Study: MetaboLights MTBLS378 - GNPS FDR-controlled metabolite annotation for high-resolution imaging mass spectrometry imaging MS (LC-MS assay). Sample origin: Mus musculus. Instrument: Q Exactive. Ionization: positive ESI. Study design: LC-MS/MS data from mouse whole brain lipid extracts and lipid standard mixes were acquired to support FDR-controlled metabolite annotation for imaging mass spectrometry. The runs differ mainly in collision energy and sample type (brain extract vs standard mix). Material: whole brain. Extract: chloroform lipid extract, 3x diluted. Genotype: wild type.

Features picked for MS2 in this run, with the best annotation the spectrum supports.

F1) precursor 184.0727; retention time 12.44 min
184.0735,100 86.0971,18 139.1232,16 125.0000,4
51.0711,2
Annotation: The ion is C5H15NO4P+. Class: Organic phosphoric acids and derivatives. Possibly formed in the source.
Assigned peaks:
86.0971: C5H12N+ loss of H3PO4
125.0000: C2H6O4P+ loss of C3H9N
184.0735: C5H15NO4P+ precursor

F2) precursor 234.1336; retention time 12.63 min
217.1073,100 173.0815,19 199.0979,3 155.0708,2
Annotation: Lactone G (AA-DEG), O=C1CCCCC(=O)OCCOCCO1 or a close isomer (C10H16O5, [M+NH4]+).
Assigned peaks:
173.0815: C8H13O4+ loss of C2H7NO
217.1073: C10H17O5+ loss of NH3
Structure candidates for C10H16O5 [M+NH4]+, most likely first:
Lactone G (AA-DEG), O=C1CCCCC(=O)OCCOCCO1 (0.46)
none of these (0.54)

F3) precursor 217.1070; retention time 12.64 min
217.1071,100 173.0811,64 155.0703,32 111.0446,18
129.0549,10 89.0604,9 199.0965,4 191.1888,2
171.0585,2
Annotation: The ion is C10H17O5+.
Assigned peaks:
89.0604: C4H9O2+
111.0446: C6H7O2+
129.0549: C6H9O3+ loss of C4H8O2
155.0703: C8H11O3+ loss of C2H6O2
173.0811: C8H13O4+ loss of C2H4O
199.0965: C10H15O4+ loss of H2O
217.1071: C10H17O5+ precursor

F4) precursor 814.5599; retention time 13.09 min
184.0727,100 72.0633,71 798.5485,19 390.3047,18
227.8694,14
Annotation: The ion is C44H81NO10P+. Class: Glycerophospholipids.
Assigned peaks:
184.0727: C5H15NO4P+
Structure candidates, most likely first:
p-isopgf2-pc, CCCCCCCCCCCCCCCC(=O)OCC(COP(=O)([O-])OCC[N+](C)(C)C)OC(=O)CCCC=CCC1C(O)CC(O)C1C=CC(O)CCCCC as [M+H-H2O]+ (0.10)
CCCCCCCCCCCCCCC=COCC(COP(=O)([O-])OCC[N+](C)(C)C)OC(=O)CCCC=CCC1C(O)CC(=O)C1C=CC(O)CCCCC as [M+H]+ (0.04)
CCCCCCCCCCCCCCC=COCC(COP(=O)([O-])OCC[N+](C)(C)C)OC(=O)CCCC=CCC1C(=O)CC(O)C1C=CC(O)CCCCC as [M+H]+ (0.04)
CCCCCCCCCCCCCCC=COC(COC(=O)CCCC=CCC1C(O)CC(=O)C1C=CC(O)CCCCC)COP(=O)([O-])OCC[N+](C)(C)C as [M+H]+ (0.04)
none of these (0.78)

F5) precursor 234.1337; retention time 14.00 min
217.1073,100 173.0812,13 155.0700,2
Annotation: Lactone G (AA-DEG), O=C1CCCCC(=O)OCCOCCO1 or a close isomer (C10H16O5, [M+NH4]+).
Assigned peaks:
173.0812: C8H13O4+ loss of C2H7NO
217.1073: C10H17O5+ loss of NH3
Structure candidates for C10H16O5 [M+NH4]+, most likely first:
Lactone G (AA-DEG), O=C1CCCCC(=O)OCCOCCO1 (0.46)
none of these (0.54)

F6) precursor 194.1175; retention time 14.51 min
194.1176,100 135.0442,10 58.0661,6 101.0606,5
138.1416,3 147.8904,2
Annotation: C11H16NO2+; most likely C11H15NO2 as [M+H]+. No structure assigned.
Assigned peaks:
58.0661: C3H8N+
101.0606: C5H9O2+ loss of C6H7N
135.0442: C8H7O2+ loss of C3H9N
194.1176: C11H16NO2+ precursor
Structure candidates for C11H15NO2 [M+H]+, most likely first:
1,3-Benzodioxolylbutanamine, CCC(N)Cc1ccc2c(c1)OCO2 (0.28)
3-[[ethyl(methyl)amino]methyl]benzoic acid, CCN(C)Cc1cccc(C(=O)O)c1 (0.04)
CNC(C)Cc1cccc(C(=O)O)c1 (in silico) (0.04)
none of these (0.64)

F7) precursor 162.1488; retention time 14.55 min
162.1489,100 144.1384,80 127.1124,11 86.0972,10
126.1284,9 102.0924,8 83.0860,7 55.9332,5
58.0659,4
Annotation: The ion is C8H20NO2+.
Assigned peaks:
58.0659: C3H8N+
83.0860: C6H11+ loss of C2H9NO2
86.0972: C5H12N+ loss of C3H8O2
102.0924: C5H12NO+ loss of C3H8O
126.1284: C8H16N+ loss of 2 H2O
127.1124: C8H15O+ loss of H2O + NH3
144.1384: C8H18NO+ loss of H2O
162.1489: C8H20NO2+ precursor

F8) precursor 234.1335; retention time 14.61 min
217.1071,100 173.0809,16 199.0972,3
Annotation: The ion is C10H20NO5+.
Assigned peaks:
173.0809: C8H13O4+ loss of C2H7NO
217.1071: C10H17O5+ loss of NH3

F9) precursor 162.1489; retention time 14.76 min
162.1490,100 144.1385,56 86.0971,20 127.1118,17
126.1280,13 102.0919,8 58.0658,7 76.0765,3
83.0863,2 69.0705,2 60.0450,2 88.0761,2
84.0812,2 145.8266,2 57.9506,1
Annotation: The ion is C8H20NO2+.
Assigned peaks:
58.0658: C3H8N+
76.0765: C3H10NO+ loss of C5H10O
83.0863: C6H11+ loss of C2H9NO2
86.0971: C5H12N+ loss of C3H8O2
102.0919: C5H12NO+ loss of C3H8O
126.1280: C8H16N+ loss of 2 H2O
127.1118: C8H15O+ loss of H2O + NH3
144.1385: C8H18NO+ loss of H2O
162.1490: C8H20NO2+ precursor

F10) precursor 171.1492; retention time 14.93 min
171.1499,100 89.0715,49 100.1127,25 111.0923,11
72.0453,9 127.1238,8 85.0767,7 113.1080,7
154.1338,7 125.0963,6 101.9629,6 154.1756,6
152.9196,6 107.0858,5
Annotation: C9H19N2O+; most likely C9H18N2O as [M+H]+. No structure assigned.
Assigned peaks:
72.0453: C3H6NO+ loss of C6H13N
85.0767: C4H9N2+ loss of C5H10O
89.0715: C3H9N2O+ loss of C6H10
100.1127: C6H14N+ loss of C3H5NO
107.0858: C8H11+ loss of CH8N2O
111.0923: C6H11N2+ loss of C3H8O
113.1080: C6H13N2+ loss of C3H6O
125.0963: C8H13O+ loss of CH6N2
127.1238: C7H15N2+ loss of C2H4O
171.1499: C9H19N2O+ precursor
Structure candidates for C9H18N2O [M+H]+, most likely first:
2-amino-N-cyclohexylpropanamide, CC(N)C(=O)NC1CCCCC1 (0.18)
1-Cyclohexyl-3-ethylurea, CCNC(=O)NC1CCCCC1 (0.11)
3-Cyclohexyl-1,1-dimethylurea, CN(C)C(=O)NC1CCCCC1 (0.07)
none of these (0.64)

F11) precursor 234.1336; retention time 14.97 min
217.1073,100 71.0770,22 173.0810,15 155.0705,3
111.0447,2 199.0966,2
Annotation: Lactone G (AA-DEG), O=C1CCCCC(=O)OCCOCCO1 or a close isomer (C10H16O5, [M+NH4]+).
Assigned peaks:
173.0810: C8H13O4+ loss of C2H7NO
217.1073: C10H17O5+ loss of NH3
Structure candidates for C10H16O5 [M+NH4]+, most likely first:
Lactone G (AA-DEG), O=C1CCCCC(=O)OCCOCCO1 (0.45)
none of these (0.55)

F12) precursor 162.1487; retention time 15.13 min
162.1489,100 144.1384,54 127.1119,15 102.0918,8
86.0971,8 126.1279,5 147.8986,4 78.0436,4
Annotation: The ion is C8H20NO2+.
Assigned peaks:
86.0971: C5H12N+ loss of C3H8O2
102.0918: C5H12NO+ loss of C3H8O
126.1279: C8H16N+ loss of 2 H2O
127.1119: C8H15O+ loss of H2O + NH3
144.1384: C8H18NO+ loss of H2O
162.1489: C8H20NO2+ precursor

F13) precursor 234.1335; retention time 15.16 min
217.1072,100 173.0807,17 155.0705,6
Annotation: Lactone G (AA-DEG), O=C1CCCCC(=O)OCCOCCO1 or a close isomer (C10H16O5, [M+NH4]+).
Assigned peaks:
155.0705: C8H11O3+ loss of C2H9NO2
173.0807: C8H13O4+ loss of C2H7NO
217.1072: C10H17O5+ loss of NH3
Structure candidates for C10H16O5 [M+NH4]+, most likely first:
Lactone G (AA-DEG), O=C1CCCCC(=O)OCCOCCO1 (0.46)
none of these (0.54)

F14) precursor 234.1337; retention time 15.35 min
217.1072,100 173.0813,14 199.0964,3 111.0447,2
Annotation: Lactone G (AA-DEG), O=C1CCCCC(=O)OCCOCCO1 or a close isomer (C10H16O5, [M+NH4]+).
Assigned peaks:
173.0813: C8H13O4+ loss of C2H7NO
217.1072: C10H17O5+ loss of NH3
Structure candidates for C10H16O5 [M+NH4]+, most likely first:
Lactone G (AA-DEG), O=C1CCCCC(=O)OCCOCCO1 (0.46)
none of these (0.54)

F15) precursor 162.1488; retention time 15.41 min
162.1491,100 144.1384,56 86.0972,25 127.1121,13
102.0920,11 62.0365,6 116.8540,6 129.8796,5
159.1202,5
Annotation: The ion is C8H20NO2+.
Assigned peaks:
86.0972: C5H12N+ loss of C3H8O2
102.0920: C5H12NO+ loss of C3H8O
127.1121: C8H15O+ loss of H2O + NH3
144.1384: C8H18NO+ loss of H2O
162.1491: C8H20NO2+ precursor

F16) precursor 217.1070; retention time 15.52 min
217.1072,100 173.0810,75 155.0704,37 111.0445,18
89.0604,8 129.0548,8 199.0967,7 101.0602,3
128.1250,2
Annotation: The ion is C10H17O5+.
Assigned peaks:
89.0604: C4H9O2+
101.0602: C5H9O2+
111.0445: C6H7O2+
129.0548: C6H9O3+ loss of C4H8O2
155.0704: C8H11O3+ loss of C2H6O2
173.0810: C8H13O4+ loss of C2H4O
199.0967: C10H15O4+ loss of H2O
217.1072: C10H17O5+ precursor

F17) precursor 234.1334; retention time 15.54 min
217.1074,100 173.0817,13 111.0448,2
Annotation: The ion is C10H20NO5+.
Assigned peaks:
173.0817: C8H13O4+ loss of C2H7NO
217.1074: C10H17O5+ loss of NH3

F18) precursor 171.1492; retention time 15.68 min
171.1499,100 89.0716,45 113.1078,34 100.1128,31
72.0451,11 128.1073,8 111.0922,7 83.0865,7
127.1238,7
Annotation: C9H19N2O+; most likely C9H18N2O as [M+H]+. No structure assigned.
Assigned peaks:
72.0451: C3H6NO+ loss of C6H13N
83.0865: C6H11+ loss of C3H8N2O
89.0716: C3H9N2O+ loss of C6H10
100.1128: C6H14N+ loss of C3H5NO
111.0922: C6H11N2+ loss of C3H8O
113.1078: C6H13N2+ loss of C3H6O
127.1238: C7H15N2+ loss of C2H4O
128.1073: C7H14NO+ loss of C2H5N
171.1499: C9H19N2O+ precursor
Structure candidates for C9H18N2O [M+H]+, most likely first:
3-Cyclohexyl-1,1-dimethylurea, CN(C)C(=O)NC1CCCCC1 (0.32)
2-amino-N-cyclohexylpropanamide, CC(N)C(=O)NC1CCCCC1 (0.07)
none of these (0.61)
